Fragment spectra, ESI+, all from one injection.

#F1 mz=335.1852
335.184	100	C19H27O5+ precursor
317.174	76	C19H25O4+ loss of H2O
317.138	58
303.121	39
289.180	44	C18H25O3+ loss of CH2O2
289.144	47	C17H21O4+ loss of C2H6O
275.165	34	C17H23O3+ loss of C2H4O2
275.128	47	C16H19O4+ loss of C3H8O
271.170	34	C18H23O2+ loss of CH2O2 + H2O
257.153	34	C17H21O2+ loss of C2H6O3
257.117	46	C16H17O3+ loss of C3H10O2
243.138	40	C16H19O2+ loss of C3H8O3
229.122	54	C15H17O2+
215.107	37	C14H15O2+
Annotation?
Composition C19H27O5+; not identified further. Estimated probability 0.98. Eluted at 16.3 min.

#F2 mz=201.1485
183.138	91	C11H19O2+ loss of H2O
169.086	12
155.143	80	C10H19O+ loss of CH2O2
151.075	12
141.127	17	C9H17O+ loss of C2H4O2
141.091	23	C8H13O2+ loss of C3H8O
137.133	13	C10H17+ loss of CH2O2 + H2O
137.060	14
123.080	13	C8H11O+ loss of C3H10O2
111.080	100	C7H11O+ loss of C4H10O2
109.065	15	C7H9O+ loss of C4H12O2
95.086	19	C7H11+
81.070	24	C6H9+
57.034	16	C3H5O+
Identity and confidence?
Ion C11H21O3+, likely [M+H]+ of C11H20O3; structure open. Estimated probability 0.96. Eluted at 16.4 min.

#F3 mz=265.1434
265.143	100	C15H21O4+ precursor
247.133	50	C15H19O3+ loss of H2O
233.118	19	C14H17O3+ loss of CH4O
233.082	20
219.138	29	C14H19O2+ loss of CH2O2
205.122	29	C13H17O2+ loss of C2H4O2
205.086	25	C12H13O3+ loss of C3H8O
191.107	16	C12H15O2+ loss of C3H6O2
187.112	16	C13H15O+ loss of C2H6O3
177.091	14	C11H13O2+ loss of C4H8O2
159.117	13	C12H15+
159.081	12	C11H11O+
133.101	13	C10H13+
121.101	12	C9H13+
Which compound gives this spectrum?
Composition C15H21O4+; not identified further. Estimated probability 1.00. Eluted at 16.3 min.

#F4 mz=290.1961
255.159	33	C14H23O4+ loss of H2O + NH3
241.144	100	C13H21O4+ loss of CH7NO
241.107	10
230.116	13
223.133	36	C13H19O3+ loss of CH9NO2
213.112	8	C11H17O4+ loss of C3H11NO
209.082	8
205.123	25	C13H17O2+ loss of CH11NO3
195.138	29	C12H19O2+ loss of C2H9NO3
183.102	8
181.086	8
177.127	19	C12H17O+
163.112	10	C11H15O+
153.128	22	C10H17O+
Annotation?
Ion C14H28NO5+, likely [M+NH4]+ of C14H24O5; structure open. Estimated probability 0.98. Eluted at 16.4 min.

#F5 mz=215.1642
197.117	71
183.102	19
179.107	10
165.091	27
151.148	100	C11H19+ loss of CH2O2 + H2O
137.096	56	C9H13O+ loss of C3H10O2
127.112	14	C8H15O+ loss of C4H8O2
123.080	11
119.086	39	C9H11+ loss of C3H12O3
111.117	12	C8H15+
109.101	50	C8H13+
95.086	45	C7H11+
81.070	9	C6H9+
69.070	10	C5H9+
Best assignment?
Ion C12H23O3+, likely [M+H]+ of C12H22O3; structure open. Estimated probability 0.96. Eluted at 16.3 min.

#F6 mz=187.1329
173.117	7	C9H17O3+ loss of CH2
159.117	2
155.107	22	C9H15O2+ loss of CH4O
137.096	13	C9H13O+ loss of CH6O2
127.112	26	C8H15O+ loss of C2H4O2
127.076	2
109.101	100	C8H13+ loss of C2H6O3
95.086	3
85.065	2
83.049	2
81.070	3
71.049	2
67.054	11	C5H7+
57.034	3
What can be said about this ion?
Ion C10H19O3+, likely [M+H]+ of C10H18O3; structure open. Estimated probability 0.99. Eluted at 16.5 min.

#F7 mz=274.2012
257.175	19	C14H25O4+ loss of NH3
239.164	87	C14H23O3+ loss of H2O + NH3
225.149	64	C13H21O3+ loss of CH7NO
211.169	19	C13H23O2+ loss of CH5NO2
207.138	62	C13H19O2+ loss of CH9NO2
175.097	31	C8H15O4+ loss of C6H13N
165.128	22	C11H17O+
163.148	24	C12H19+
161.133	100	C12H17+
161.081	28	C7H13O4+
147.065	25	C6H11O4+
143.070	35	C7H11O3+
123.081	28	C8H11O+
95.086	32	C7H11+
Best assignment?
Composition C14H28NO4+; not identified further. Estimated probability 1.00. Eluted at 16.3 min.

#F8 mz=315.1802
297.148	8
269.153	6
265.144	31	C15H21O4+ loss of CH6O2
255.137	7
251.128	26	C14H19O4+ loss of C2H8O2
233.117	100	C14H17O3+ loss of C2H10O3
223.133	9	C13H19O3+ loss of C3H8O3
215.107	20	C14H15O2+
205.122	45	C13H17O2+
187.112	26	C13H15O+
169.101	10	C13H13+
159.117	11	C12H15+
151.112	11	C10H15O+
137.096	7	C9H13O+
What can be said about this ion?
Ion C16H27O6+, likely [M+H]+ of C16H26O6; structure open. Estimated probability 0.92. Eluted at 16.5 min.

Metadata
Listed for the study as a whole: Synechococcus, environmental samples
Acquired on: Q Exactive HF
Study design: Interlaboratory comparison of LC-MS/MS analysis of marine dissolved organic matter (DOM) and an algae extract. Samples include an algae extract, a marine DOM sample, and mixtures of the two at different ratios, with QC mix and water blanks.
Preparation in this study: Extracts analysed by reversed-phase LC-MS/MS on a Q Exactive HF in positive mode; triplicate injections.
Method: positive mode LC-MS/MS, Q Exactive HF
Material: marine dissolved organic matter
Dataset: DOM Interlab-LCMS 2021 - Lab24
Tags: InterLab Study, DOM
